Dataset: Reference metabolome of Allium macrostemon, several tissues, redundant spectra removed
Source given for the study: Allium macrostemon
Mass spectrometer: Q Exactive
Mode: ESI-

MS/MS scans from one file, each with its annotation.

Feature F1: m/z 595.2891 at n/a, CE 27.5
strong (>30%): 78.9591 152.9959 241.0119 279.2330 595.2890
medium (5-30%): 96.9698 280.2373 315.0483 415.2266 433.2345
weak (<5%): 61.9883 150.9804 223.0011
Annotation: Fragments: 279.2330 C18H31O2-, 241.0119 C6H10O8P-, 152.9959 C3H6O5P-, 78.9591 O3P-. LPI 18:2, C27H49O12P, [M-H]-; lysophosphatidylinositol by its class-specific fragments.

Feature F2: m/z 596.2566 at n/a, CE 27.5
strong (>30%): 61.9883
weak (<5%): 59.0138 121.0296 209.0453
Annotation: The ion is best explained as C25H42NO15-.

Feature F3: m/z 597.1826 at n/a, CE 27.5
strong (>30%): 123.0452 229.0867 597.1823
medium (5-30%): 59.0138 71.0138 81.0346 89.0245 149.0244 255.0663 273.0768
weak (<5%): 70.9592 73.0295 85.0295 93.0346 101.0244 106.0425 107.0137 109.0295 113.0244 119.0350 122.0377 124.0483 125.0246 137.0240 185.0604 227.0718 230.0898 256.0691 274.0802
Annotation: Likely formula C27H34O15 ([M-H]-, ion C27H33O15-).

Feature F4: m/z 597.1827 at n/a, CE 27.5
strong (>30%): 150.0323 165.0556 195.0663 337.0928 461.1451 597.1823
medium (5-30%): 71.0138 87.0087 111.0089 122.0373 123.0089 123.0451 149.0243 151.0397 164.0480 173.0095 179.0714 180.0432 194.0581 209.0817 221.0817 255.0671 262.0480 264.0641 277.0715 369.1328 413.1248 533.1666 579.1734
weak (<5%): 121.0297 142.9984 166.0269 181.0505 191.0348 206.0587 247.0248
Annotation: Peaks explained: 337.0928 C16H17O8-, 195.0663 C10H11O4-, 165.0556 C9H9O3-. The ion is C27H33O15-.

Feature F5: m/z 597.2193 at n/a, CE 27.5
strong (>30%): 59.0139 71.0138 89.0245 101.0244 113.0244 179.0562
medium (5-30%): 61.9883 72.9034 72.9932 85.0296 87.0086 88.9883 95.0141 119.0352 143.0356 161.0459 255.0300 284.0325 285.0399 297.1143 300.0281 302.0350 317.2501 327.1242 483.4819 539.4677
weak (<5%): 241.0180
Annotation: Fragments: 179.0562 C6H11O6-, 89.0245 C3H5O3-, 71.0138 C3H3O2-, 59.0139 C2H3O2-. The ion is C28H37O14-.
